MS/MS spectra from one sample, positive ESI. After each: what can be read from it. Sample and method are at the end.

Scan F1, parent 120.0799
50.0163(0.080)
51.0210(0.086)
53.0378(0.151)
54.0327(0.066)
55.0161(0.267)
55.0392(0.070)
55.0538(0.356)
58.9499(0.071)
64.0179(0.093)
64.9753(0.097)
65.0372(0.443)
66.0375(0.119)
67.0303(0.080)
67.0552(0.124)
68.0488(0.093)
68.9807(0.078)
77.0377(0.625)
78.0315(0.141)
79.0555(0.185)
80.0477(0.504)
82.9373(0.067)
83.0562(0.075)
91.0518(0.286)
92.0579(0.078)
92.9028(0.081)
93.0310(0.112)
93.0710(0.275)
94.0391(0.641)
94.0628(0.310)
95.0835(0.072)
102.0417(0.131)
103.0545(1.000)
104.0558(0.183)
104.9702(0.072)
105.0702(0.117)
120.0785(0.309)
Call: Ion formula C8H10N+; adduct and structure open. Estimated probability 1.00. Retention time: 97 s.
Peak assignments: 103.0545 C8H7+ (loss of NH3); 93.0710 C7H9+ (loss of HCN); 80.0477 C5H6N+ (loss of C3H4); 79.0555 C6H7+ (loss of C2H3N); 77.0377 C6H5+ (loss of C2H5N); 68.0488 C4H6N+ (loss of C4H4); 67.0552 C5H7+ (loss of C3H3N); 65.0372 C5H5+ (loss of C3H5N); 64.0179 C4H2N+ (loss of C4H8); 55.0538 C4H7+ (loss of C4H3N); 54.0327 C3H4N+ (loss of C5H6); 53.0378 C4H5+ (loss of C4H5N)

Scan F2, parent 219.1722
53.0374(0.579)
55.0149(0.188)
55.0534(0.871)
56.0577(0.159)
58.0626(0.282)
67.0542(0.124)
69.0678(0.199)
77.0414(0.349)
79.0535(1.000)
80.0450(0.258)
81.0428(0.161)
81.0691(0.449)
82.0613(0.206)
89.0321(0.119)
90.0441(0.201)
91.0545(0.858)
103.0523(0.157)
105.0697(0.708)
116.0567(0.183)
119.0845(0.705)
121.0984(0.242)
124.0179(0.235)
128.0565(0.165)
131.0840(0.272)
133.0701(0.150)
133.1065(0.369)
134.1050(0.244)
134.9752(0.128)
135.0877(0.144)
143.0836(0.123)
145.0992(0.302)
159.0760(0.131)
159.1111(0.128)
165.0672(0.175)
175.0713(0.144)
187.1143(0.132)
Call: Ion formula C15H23O+; adduct and structure open. Estimated probability 0.98. Retention time: 107 s.
Peak assignments: 145.0992 C11H13+ (loss of C4H10O); 131.0840 C10H11+ (loss of C5H12O); 119.0845 C9H11+; 105.0697 C8H9+; 103.0523 C8H7+; 91.0545 C7H7+; 81.0691 C6H9+; 79.0535 C6H7+; 67.0542 C5H7+; 55.0534 C4H7+; 53.0374 C4H5+

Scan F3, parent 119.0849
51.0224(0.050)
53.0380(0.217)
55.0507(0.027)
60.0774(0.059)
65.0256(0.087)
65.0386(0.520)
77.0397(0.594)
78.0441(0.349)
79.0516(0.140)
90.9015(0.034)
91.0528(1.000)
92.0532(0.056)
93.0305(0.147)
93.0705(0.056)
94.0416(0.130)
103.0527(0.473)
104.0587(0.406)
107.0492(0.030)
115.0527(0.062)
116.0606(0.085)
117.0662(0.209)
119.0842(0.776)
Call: Ion formula C9H11+; adduct and structure open. Likely class: Benzene and substituted derivatives. Estimated probability 1.00. Retention time: 124 s.
Peak assignments: 119.0842 C9H11+ (precursor); 103.0527 C8H7+ (loss of CH4); 93.0705 C7H9+ (loss of C2H2); 91.0528 C7H7+ (loss of C2H4); 77.0397 C6H5+ (loss of C3H6); 65.0386 C5H5+ (loss of C4H6); 53.0380 C4H5+ (loss of C5H6); 51.0224 C4H3+ (loss of C5H8)

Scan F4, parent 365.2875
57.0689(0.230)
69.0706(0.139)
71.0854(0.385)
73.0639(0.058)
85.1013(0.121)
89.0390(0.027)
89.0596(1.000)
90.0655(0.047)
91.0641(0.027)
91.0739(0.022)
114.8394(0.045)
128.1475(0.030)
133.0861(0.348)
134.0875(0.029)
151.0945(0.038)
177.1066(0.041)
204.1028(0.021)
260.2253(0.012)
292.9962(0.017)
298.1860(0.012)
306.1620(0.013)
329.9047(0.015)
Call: Likely formula C19H40O6 ([M+H]+, ion C19H41O6+). Likely class: Organooxygen compounds. Estimated probability 0.97. Retention time: 135 s.
Structure candidates for C19H40O6 [M+H]+, most likely first: 3,6,9,12,15-Pentaoxatetracosan-1-ol, CCCCCCCCCOCCOCCOCCOCCOCCO: 0.30; CC(C)CCCCCCOCCOCCOCCOCCOCCO: 0.12; CCCCCC(C)CCOCCOCCOCCOCCOCCO: 0.04; CCC(C)CCCCCOCCOCCOCCOCCOCCO: 0.04; none of these: 0.50
Peak assignments: 133.0861 C6H13O3+; 89.0596 C4H9O2+; 85.1013 C6H13+; 73.0639 C4H9O+; 71.0854 C5H11+; 69.0706 C5H9+; 57.0689 C4H9+

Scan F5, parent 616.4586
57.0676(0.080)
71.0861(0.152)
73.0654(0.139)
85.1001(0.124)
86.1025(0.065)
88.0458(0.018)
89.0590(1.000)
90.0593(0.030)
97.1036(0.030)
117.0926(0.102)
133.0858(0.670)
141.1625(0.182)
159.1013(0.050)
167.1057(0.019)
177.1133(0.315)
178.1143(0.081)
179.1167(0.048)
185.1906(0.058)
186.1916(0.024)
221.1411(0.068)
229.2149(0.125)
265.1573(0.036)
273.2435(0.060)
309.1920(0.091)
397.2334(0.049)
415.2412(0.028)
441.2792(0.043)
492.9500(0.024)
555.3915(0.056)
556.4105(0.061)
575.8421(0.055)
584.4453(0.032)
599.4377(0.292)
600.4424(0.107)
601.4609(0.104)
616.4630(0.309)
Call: Likely formula C30H62O11 ([M+NH4]+, ion C30H66NO11+). Estimated probability 0.94. Retention time: 139 s.
Structure candidates for C30H62O11 [M+NH4]+, most likely first: CCCCCCCCCCOCCOCCOCCOCCOCCOCCOCCOCCOCCOCCO: 0.46; none of these: 0.54
Peak assignments: 616.4630 C30H66NO11+ (precursor); 599.4377 C30H63O11+ (loss of NH3); 273.2435 C16H33O3+; 229.2149 C14H29O2+; 185.1906 C12H25O+; 177.1133 C8H17O4+; 159.1013 C8H15O3+; 141.1625 C10H21+; 133.0858 C6H13O3+; 89.0590 C4H9O2+; 85.1001 C6H13+; 73.0654 C4H9O+; 71.0861 C5H11+

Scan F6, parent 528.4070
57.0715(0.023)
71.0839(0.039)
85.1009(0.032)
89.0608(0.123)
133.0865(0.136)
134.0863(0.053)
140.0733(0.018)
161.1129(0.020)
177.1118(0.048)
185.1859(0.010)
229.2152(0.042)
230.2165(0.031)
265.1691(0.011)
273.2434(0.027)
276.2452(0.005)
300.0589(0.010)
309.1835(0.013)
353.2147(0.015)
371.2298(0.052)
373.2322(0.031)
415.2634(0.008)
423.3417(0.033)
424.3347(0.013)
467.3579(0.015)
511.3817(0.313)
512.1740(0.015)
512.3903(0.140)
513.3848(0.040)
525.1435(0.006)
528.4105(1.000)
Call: Likely formula C26H54O9 ([M+NH4]+, ion C26H58NO9+). Estimated probability 0.92. Retention time: 141 s.
Structure candidates for C26H54O9 [M+NH4]+, most likely first: CCCCCCCCCCOCCOCCOCCOCCOCCOCCOCCOCCO: 0.49; CC(C)CCCCCCCOCCOCCOCCOCCOCCOCCOCCOCCO: 0.05; none of these: 0.46
Peak assignments: 528.4105 C26H58NO9+ (precursor); 511.3817 C26H55O9+ (loss of NH3); 467.3579 C24H51O8+ (loss of C2H7NO); 371.2298 C16H35O9+; 273.2434 C16H33O3+; 229.2152 C14H29O2+; 177.1118 C8H17O4+; 133.0865 C6H13O3+; 89.0608 C4H9O2+; 85.1009 C6H13+; 71.0839 C5H11+

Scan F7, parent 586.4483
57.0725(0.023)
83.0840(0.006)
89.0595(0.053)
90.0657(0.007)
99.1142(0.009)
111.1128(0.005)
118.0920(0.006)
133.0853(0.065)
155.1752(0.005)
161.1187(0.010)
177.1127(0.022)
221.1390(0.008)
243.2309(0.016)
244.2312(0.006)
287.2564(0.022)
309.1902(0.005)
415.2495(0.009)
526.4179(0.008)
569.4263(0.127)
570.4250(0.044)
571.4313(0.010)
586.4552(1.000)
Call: Ion formula C29H64NO10+; adduct and structure open. Estimated probability 0.95. Retention time: 146 s.
Peak assignments: 586.4552 C29H64NO10+ (precursor); 570.4250 C28H60NO10+ (loss of CH4); 569.4263 C29H61O10+ (loss of NH3); 415.2495 C18H39O10+; 309.1902 C14H29O7+; 287.2564 C17H35O3+; 243.2309 C15H31O2+; 221.1390 C10H21O5+; 177.1127 C8H17O4+; 133.0853 C6H13O3+; 89.0595 C4H9O2+; 83.0840 C6H11+

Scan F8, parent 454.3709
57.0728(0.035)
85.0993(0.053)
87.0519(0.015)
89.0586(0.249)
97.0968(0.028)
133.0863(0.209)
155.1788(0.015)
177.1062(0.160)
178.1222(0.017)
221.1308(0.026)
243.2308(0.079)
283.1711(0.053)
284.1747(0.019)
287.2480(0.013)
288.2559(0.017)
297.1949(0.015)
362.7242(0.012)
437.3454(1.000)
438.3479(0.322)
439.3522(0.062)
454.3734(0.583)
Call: Likely formula C23H48O7 ([M+NH4]+, ion C23H52NO7+). Estimated probability 0.97. Retention time: 149 s.
Structure candidates for C23H48O7 [M+NH4]+, most likely first: CCCCCCCCCCCOCCOCCOCCOCCOCCOCCO: 0.50; none of these: 0.50
Peak assignments: 454.3734 C23H52NO7+ (precursor); 437.3454 C23H49O7+ (loss of NH3); 243.2308 C15H31O2+; 133.0863 C6H13O3+; 89.0586 C4H9O2+; 85.0993 C6H13+

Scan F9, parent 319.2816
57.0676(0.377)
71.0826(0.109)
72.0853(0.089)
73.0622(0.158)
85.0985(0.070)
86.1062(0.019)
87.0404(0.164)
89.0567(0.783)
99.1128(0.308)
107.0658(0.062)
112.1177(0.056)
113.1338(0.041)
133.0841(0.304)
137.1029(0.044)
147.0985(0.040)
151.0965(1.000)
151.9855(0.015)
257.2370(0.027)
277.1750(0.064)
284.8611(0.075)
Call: Neutral formula C18H38O4 ([M+H]+); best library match Triethylene Glycol Monododecyl Ether, SMILES CCCCCCCCCCCCOCCOCCOCCO. Chain isomers are possible. Retention time: 159 s.
Peak assignments: 151.0965 C6H15O4+

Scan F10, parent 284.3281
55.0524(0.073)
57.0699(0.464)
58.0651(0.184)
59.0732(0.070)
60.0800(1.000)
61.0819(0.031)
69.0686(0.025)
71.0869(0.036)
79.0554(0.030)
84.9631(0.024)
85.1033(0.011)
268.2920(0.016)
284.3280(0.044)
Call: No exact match. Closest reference: Trimethyltetradecylammonium, CCCCCCCCCCCCCC[N+](C)(C)C ([M]+ 256.2999), shifted by +28.0313 (+C2H4). 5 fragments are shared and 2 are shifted. That gives C19H42N+. Suggests C2H4 more (chain two carbons longer, or two methyls). The formula is firmer than the structure. Retention time: 175 s.
Peak assignments: 284.3280 C19H42N+ (precursor); 71.0869 C5H11+; 69.0686 C5H9+; 60.0800 C3H10N+; 58.0651 C3H8N+; 57.0699 C4H9+; 55.0524 C4H7+

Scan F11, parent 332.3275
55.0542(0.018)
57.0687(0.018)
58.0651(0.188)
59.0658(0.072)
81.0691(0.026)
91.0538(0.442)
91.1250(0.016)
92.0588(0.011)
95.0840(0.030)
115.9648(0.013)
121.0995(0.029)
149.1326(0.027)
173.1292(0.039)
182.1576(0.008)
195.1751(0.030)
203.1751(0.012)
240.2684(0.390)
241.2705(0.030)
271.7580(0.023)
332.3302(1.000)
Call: Benzyl-dimethyl-tetradecylammonium, CCCCCCCCCCCCCC[N+](C)(C)Cc1ccccc1 or a close isomer (C23H42N, [M]+). Likely class: Benzene and substituted derivatives. Estimated probability 0.94. Retention time: 175 s.
Structure candidates for C23H42N [M]+, most likely first: Benzyl-dimethyl-tetradecylammonium, CCCCCCCCCCCCCC[N+](C)(C)Cc1ccccc1: 0.94; none of these: 0.06
Peak assignments: 332.3302 C23H42N+ (precursor); 240.2684 C16H34N+ (loss of C7H8); 149.1326 C11H17+; 121.0995 C9H13+; 95.0840 C7H11+; 91.0538 C7H7+; 81.0691 C6H9+; 58.0651 C3H8N+; 55.0542 C4H7+

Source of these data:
Sample origin: Antarctic bacteria
Instrument: Agilent QTOF
Treatment: untreated control
Medium: R2YE
Dataset: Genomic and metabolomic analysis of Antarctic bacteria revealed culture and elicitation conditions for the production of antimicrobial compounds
Keywords: Metabolome, Antarctic, Bacteria
